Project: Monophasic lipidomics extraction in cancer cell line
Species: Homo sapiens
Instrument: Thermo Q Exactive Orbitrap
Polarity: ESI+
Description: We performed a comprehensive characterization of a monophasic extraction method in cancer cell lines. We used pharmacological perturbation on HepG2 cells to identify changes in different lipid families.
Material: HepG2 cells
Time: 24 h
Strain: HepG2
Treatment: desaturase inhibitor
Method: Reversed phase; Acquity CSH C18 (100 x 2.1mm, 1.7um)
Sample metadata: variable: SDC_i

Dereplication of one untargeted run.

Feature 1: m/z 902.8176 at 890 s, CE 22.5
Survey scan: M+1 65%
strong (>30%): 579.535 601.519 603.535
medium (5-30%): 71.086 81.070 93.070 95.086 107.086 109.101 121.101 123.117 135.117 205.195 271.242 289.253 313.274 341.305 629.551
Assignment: [M+NH4]+ of TG 54:3, C57H104O6 (rule-based lipid annotation).
Peaks: 71.086 C5H11+ | 81.070 C6H9+ | 93.070 C7H9+ | 95.086 C7H11+ | 107.086 C8H11+ | 109.101 C8H13+ | 121.101 C9H13+ | 123.117 C9H15+ | 135.117 C10H15+ | 205.195 C15H25+ | 271.242 C20H31+ | 289.253 C20H33O+ | 313.274 C19H37O3+ | 341.305 C21H41O3+ | 579.535 C37H71O4+ | 601.519 C39H69O4+ | 603.535 C39H71O4+ | 629.551 C41H73O4+

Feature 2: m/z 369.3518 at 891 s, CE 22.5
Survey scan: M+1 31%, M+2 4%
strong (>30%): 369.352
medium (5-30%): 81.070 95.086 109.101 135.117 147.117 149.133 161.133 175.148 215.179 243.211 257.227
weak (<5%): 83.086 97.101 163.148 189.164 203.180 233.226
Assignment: Ion formula C27H45+; adduct and structure open. Likely class: Steroids and steroid derivatives. Estimated probability 1.00.
Peaks: 81.070 C6H9+ | 83.086 C6H11+ | 95.086 C7H11+ | 97.101 C7H13+ | 109.101 C8H13+ | 135.117 C10H15+ | 147.117 C11H15+ | 149.133 C11H17+ | 161.133 C12H17+ | 163.148 C12H19+ | 175.148 C13H19+ | 189.164 C14H21+ | 203.180 C15H23+ | 215.179 C16H23+ | 233.226 C17H29+ | 243.211 C18H27+ | 257.227 C19H29+ | 369.352 C27H45+ precursor

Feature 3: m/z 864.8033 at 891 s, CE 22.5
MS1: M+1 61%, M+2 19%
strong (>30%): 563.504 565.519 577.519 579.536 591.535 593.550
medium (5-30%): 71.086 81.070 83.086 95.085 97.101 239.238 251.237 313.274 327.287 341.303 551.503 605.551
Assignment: Lipid: TG 51:1 (C54H102O6, [M+NH4]+).
Peaks: 71.086 C5H11+ | 81.070 C6H9+ | 83.086 C6H11+ | 95.085 C7H11+ | 97.101 C7H13+ | 239.238 C16H31O+ | 251.237 C17H31O+ | 313.274 C19H37O3+ | 327.287 C20H39O3+ | 341.303 C21H41O3+ | 551.503 C35H67O4+ | 563.504 C36H67O4+ | 565.519 C36H69O4+ | 577.519 C37H69O4+ | 579.536 C37H71O4+ | 591.535 C38H71O4+ | 593.550 C38H73O4+ | 605.551 C39H73O4+

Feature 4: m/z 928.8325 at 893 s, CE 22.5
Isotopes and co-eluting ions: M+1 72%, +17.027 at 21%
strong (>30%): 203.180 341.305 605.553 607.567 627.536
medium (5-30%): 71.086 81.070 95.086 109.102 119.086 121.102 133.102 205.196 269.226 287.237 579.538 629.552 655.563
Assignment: triacylglycerol; TG 56:4; C59H106O6; [M+NH4]+.
Peaks: 71.086 C5H11+ | 81.070 C6H9+ | 95.086 C7H11+ | 109.102 C8H13+ | 119.086 C9H11+ | 121.102 C9H13+ | 133.102 C10H13+ | 203.180 C15H23+ | 205.196 C15H25+ | 269.226 C20H29+ | 287.237 C20H31O+ | 341.305 C21H41O3+ | 605.553 C39H73O4+ | 607.567 C39H75O4+ | 627.536 C41H71O4+ | 629.552 C41H73O4+ | 655.563 C43H75O4+

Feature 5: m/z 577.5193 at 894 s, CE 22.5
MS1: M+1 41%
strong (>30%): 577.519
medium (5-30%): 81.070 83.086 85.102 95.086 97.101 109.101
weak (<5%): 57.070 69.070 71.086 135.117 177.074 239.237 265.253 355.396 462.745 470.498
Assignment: Ion formula C37H69O4+; adduct and structure open. Estimated probability 1.00.
Peaks: 57.070 C4H9+ | 69.070 C5H9+ | 71.086 C5H11+ | 81.070 C6H9+ | 83.086 C6H11+ | 85.102 C6H13+ | 95.086 C7H11+ | 97.101 C7H13+ | 109.101 C8H13+ | 135.117 C10H15+ | 239.237 C16H31O+ | 265.253 C18H33O+ | 577.519 C37H69O4+ precursor

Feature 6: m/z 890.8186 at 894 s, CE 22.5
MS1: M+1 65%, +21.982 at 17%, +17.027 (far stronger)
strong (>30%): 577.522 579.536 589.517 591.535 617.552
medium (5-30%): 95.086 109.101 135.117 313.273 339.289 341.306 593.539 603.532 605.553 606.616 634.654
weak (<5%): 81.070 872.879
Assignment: Level 3: TG 53:2 | C56H104O6 | [M+NH4]+.
Peaks: 81.070 C6H9+ | 95.086 C7H11+ | 109.101 C8H13+ | 135.117 C10H15+ | 313.273 C19H37O3+ | 339.289 C21H39O3+ | 341.306 C21H41O3+ | 577.522 C37H69O4+ | 579.536 C37H71O4+ | 589.517 C38H69O4+ | 591.535 C38H71O4+ | 603.532 C39H71O4+ | 605.553 C39H73O4+ | 606.616 C40H80NO2+ | 617.552 C40H73O4+

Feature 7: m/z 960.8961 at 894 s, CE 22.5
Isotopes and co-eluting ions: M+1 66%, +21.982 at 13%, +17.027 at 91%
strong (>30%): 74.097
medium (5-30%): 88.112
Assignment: Ion formula C61H118NO6+; adduct and structure open. Likely class: Glycerolipids. Estimated probability 0.94.

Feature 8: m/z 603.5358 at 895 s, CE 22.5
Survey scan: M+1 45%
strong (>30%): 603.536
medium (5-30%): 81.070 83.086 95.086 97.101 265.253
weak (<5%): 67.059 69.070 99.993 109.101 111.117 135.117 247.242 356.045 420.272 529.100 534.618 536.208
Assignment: Likely formula C39H72O5 ([M+H-H2O]+, ion C39H71O4+). Likely class: Glycerolipids. Estimated probability 0.95.
Peaks: 69.070 C5H9+ | 81.070 C6H9+ | 83.086 C6H11+ | 95.086 C7H11+ | 97.101 C7H13+ | 109.101 C8H13+ | 111.117 C8H15+ | 135.117 C10H15+ | 247.242 C18H31+ | 265.253 C18H33O+ | 603.536 C39H71O4+ precursor

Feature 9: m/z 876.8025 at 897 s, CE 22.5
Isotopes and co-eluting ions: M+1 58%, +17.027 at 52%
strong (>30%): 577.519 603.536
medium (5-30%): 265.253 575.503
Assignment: triacylglycerol; TG 52:2; C55H102O6; [M+NH4]+. Only the total of carbons and double bonds is known.
Peaks: 265.253 C18H33O+ | 575.503 C37H67O4+ | 577.519 C37H69O4+ | 603.536 C39H71O4+

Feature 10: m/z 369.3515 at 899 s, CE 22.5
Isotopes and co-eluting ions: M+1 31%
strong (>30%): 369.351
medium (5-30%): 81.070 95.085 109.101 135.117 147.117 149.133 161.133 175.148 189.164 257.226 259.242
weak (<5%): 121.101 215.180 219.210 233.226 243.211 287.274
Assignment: Ion formula C27H45+; adduct and structure open. Likely class: Steroids and steroid derivatives. Estimated probability 1.00.
Peaks: 81.070 C6H9+ | 95.085 C7H11+ | 109.101 C8H13+ | 121.101 C9H13+ | 135.117 C10H15+ | 147.117 C11H15+ | 149.133 C11H17+ | 161.133 C12H17+ | 175.148 C13H19+ | 189.164 C14H21+ | 215.180 C16H23+ | 219.210 C16H27+ | 233.226 C17H29+ | 243.211 C18H27+ | 257.226 C19H29+ | 259.242 C19H31+ | 287.274 C21H35+ (C6H10 lost) | 369.351 C27H45+ precursor

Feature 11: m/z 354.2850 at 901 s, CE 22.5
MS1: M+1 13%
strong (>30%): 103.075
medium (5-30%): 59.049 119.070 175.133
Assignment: Likely formula C17H36O6 ([M+NH4]+, ion C17H40NO6+). Likely class: Organooxygen compounds. Estimated probability 0.93.
Structure candidates for C17H36O6 [M+NH4]+, most likely first: 24% CCCCOCCOCCOCOCCOCCOCCCC | 76% none of these
Peaks: 59.049 C3H7O+ | 103.075 C5H11O2+ | 119.070 C5H11O3+ | 175.133 C9H19O3+

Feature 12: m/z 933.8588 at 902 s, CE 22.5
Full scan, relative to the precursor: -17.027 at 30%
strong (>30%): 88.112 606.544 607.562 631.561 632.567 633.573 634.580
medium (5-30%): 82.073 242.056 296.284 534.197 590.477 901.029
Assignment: Ion formula C58H113N2O6+; adduct and structure open. This ion alone may not settle the call. Estimated probability 0.98.
Peaks: 88.112 C5H14N+ | 606.544 C38H72NO4+ | 631.561 C36H75N2O6+ | 634.580 C40H76NO4+

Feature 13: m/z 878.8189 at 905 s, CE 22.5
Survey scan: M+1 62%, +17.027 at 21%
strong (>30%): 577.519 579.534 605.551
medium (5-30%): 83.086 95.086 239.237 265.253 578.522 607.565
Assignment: triacylglycerol; TG 52:1; C55H104O6; [M+NH4]+.
Peaks: 83.086 C6H11+ | 95.086 C7H11+ | 239.237 C16H31O+ | 265.253 C18H33O+ | 577.519 C37H69O4+ | 579.534 C37H71O4+ | 605.551 C39H73O4+ | 607.565 C39H75O4+

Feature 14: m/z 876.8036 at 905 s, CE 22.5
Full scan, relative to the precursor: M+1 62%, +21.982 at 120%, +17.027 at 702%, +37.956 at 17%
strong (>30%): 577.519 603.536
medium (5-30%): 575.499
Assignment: triacylglycerol; TG 52:2; C55H102O6; [M+NH4]+.
Peaks: 577.519 C37H69O4+ | 603.536 C39H71O4+

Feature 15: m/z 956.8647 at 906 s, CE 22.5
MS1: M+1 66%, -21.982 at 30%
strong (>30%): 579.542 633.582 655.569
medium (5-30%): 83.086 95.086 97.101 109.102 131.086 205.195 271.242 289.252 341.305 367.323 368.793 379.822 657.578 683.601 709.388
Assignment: Likely formula C61H110O6 ([M+NH4]+, ion C61H114NO6+). Estimated probability 0.98.
Peaks: 83.086 C6H11+ | 95.086 C7H11+ | 97.101 C7H13+ | 109.102 C8H13+ | 131.086 C10H11+ | 205.195 C15H25+ | 271.242 C20H31+ | 289.252 C20H33O+ | 341.305 C21H41O3+ | 633.582 C41H77O4+ | 655.569 C43H75O4+ | 657.578 C43H77O4+ | 683.601 C45H79O4+

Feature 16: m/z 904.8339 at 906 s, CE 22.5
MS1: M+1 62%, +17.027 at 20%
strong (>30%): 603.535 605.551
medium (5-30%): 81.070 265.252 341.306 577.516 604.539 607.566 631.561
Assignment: Lipid: TG 54:2 (C57H106O6, [M+NH4]+). Sum composition; the individual chains are not resolved.
Peaks: 81.070 C6H9+ | 265.252 C18H33O+ | 341.306 C21H41O3+ | 577.516 C37H69O4+ | 603.535 C39H71O4+ | 605.551 C39H73O4+ | 607.566 C39H75O4+

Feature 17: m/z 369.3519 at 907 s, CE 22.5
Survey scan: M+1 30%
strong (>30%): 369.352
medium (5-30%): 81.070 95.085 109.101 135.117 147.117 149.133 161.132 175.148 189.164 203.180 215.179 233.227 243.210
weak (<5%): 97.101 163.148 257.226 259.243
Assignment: Ion formula C27H45+; adduct and structure open. Likely class: Steroids and steroid derivatives. Possibly formed in the source. Estimated probability 1.00.
Peaks: 81.070 C6H9+ | 95.085 C7H11+ | 97.101 C7H13+ | 109.101 C8H13+ | 135.117 C10H15+ | 147.117 C11H15+ | 149.133 C11H17+ | 161.132 C12H17+ | 163.148 C12H19+ | 175.148 C13H19+ | 189.164 C14H21+ | 203.180 C15H23+ | 215.179 C16H23+ | 233.227 C17H29+ | 243.210 C18H27+ | 257.226 C19H29+ | 259.243 C19H31+ | 369.352 C27H45+ precursor

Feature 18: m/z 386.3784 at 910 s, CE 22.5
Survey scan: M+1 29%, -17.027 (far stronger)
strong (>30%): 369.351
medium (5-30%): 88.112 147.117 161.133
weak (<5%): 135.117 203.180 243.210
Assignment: Likely formula C27H47N ([M+H]+, ion C27H48N+). Estimated probability 0.95.
Structure candidates for C27H47N [M+H]+, most likely first: 30% CC(C)CCCC(C)C1CCC2C3CC=C4CC(N)CCC4(C)C3CCC12C | 5% CC(C)CCCC(C)C1CCC2C3CC(N)C45CC4CCC5(C)C3CCC12C | 5% CC(C)CCCCC1C(C)CC2C3CC=C4CC(N)CCC4(C)C3CCC12C | 60% none of these
Peaks: 88.112 C5H14N+ | 135.117 C10H15+ | 147.117 C11H15+ | 161.133 C12H17+ | 203.180 C15H23+ | 243.210 C18H27+ | 369.351 C27H45+ (NH3 lost)

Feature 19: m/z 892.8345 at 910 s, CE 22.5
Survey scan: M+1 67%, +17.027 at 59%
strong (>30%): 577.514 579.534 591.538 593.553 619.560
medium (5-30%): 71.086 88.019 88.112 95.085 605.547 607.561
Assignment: Ion formula C56H110NO6+; adduct and structure open. Estimated probability 1.00.
Peaks: 71.086 C5H11+ | 95.085 C7H11+ | 579.534 C37H71O4+ | 591.538 C38H71O4+ | 593.553 C38H73O4+ | 605.547 C39H73O4+

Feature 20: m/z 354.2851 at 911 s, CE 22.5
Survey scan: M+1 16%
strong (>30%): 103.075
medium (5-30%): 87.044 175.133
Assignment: Likely formula C17H36O6 ([M+NH4]+, ion C17H40NO6+). Estimated probability 0.93.
Structure candidates for C17H36O6 [M+NH4]+, most likely first: 24% CCCCOCCOCCOCOCCOCCOCCCC | 76% none of these
Peaks: 87.044 C4H7O2+ | 103.075 C5H11O2+ | 175.133 C9H19O3+

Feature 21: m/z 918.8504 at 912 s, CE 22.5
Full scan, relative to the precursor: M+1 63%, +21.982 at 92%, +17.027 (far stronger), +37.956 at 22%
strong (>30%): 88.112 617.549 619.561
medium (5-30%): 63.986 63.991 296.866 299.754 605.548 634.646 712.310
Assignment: Ion formula C58H112NO6+; adduct and structure open. Estimated probability 0.92.
Peaks: 605.548 C39H73O4+ | 617.549 C40H73O4+ | 634.646 C42H84NO2+

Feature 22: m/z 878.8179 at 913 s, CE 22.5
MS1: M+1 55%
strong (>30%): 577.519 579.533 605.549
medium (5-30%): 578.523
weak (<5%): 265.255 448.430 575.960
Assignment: Level 3: TG 52:1 | C55H104O6 | [M+NH4]+.
Peaks: 577.519 C37H69O4+ | 579.533 C37H71O4+ | 605.549 C39H73O4+

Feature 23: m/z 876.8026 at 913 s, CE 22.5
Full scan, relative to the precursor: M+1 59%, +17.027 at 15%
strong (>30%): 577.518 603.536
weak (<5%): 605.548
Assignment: Lipid: TG 52:2 (C55H102O6, [M+NH4]+).
Peaks: 577.518 C37H69O4+ | 603.536 C39H71O4+ | 605.548 C39H73O4+

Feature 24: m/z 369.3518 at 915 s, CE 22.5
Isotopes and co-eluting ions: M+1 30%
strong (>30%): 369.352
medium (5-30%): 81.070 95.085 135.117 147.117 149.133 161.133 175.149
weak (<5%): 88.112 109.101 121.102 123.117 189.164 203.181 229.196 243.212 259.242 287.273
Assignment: Ion formula C27H45+; adduct and structure open. Estimated probability 1.00.
Peaks: 81.070 C6H9+ | 95.085 C7H11+ | 109.101 C8H13+ | 121.102 C9H13+ | 123.117 C9H15+ | 135.117 C10H15+ | 147.117 C11H15+ | 149.133 C11H17+ | 161.133 C12H17+ | 175.149 C13H19+ | 189.164 C14H21+ | 203.181 C15H23+ | 229.196 C17H25+ | 243.212 C18H27+ | 259.242 C19H31+ | 287.273 C21H35+ (C6H10 lost) | 369.352 C27H45+ precursor

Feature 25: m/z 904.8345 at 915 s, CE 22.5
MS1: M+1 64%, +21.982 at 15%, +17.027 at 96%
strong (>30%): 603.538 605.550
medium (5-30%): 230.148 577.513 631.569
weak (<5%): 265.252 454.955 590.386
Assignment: Level 3: TG 54:2 | C57H106O6 | [M+NH4]+.
Peaks: 265.252 C18H33O+ | 603.538 C39H71O4+ | 605.550 C39H73O4+ | 631.569 C41H75O4+

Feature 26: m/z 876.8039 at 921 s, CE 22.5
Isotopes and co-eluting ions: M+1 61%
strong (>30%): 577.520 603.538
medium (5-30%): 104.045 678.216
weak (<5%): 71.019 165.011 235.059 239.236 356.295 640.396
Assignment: triacylglycerol; TG 52:2; C55H102O6; [M+NH4]+.
Peaks: 239.236 C16H31O+ | 356.295 C24H38NO+ | 577.520 C37H69O4+ | 603.538 C39H71O4+

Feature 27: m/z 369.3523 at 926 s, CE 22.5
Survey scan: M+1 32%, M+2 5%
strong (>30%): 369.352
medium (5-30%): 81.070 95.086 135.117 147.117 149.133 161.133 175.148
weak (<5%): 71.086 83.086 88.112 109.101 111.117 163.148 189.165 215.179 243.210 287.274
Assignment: Ion formula C27H45+; adduct and structure open. Estimated probability 1.00.
Peaks: 71.086 C5H11+ | 81.070 C6H9+ | 83.086 C6H11+ | 95.086 C7H11+ | 109.101 C8H13+ | 111.117 C8H15+ | 135.117 C10H15+ | 147.117 C11H15+ | 149.133 C11H17+ | 161.133 C12H17+ | 163.148 C12H19+ | 175.148 C13H19+ | 189.165 C14H21+ | 215.179 C16H23+ | 243.210 C18H27+ | 287.274 C21H35+ (C6H10 lost) | 369.352 C27H45+ precursor

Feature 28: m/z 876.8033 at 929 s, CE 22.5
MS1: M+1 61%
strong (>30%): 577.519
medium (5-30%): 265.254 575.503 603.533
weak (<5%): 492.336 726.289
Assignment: [M+NH4]+ of TG 52:2, C55H102O6 (rule-based lipid annotation).
Peaks: 265.254 C18H33O+ | 575.503 C37H67O4+ | 577.519 C37H69O4+ | 603.533 C39H71O4+

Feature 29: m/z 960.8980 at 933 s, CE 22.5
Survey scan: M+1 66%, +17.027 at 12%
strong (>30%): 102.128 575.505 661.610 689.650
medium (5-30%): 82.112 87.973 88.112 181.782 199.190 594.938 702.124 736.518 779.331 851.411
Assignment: Ion formula C61H118NO6+; adduct and structure open. Estimated probability 1.00.
Peaks: 575.505 C37H67O4+ | 661.610 C43H81O4+
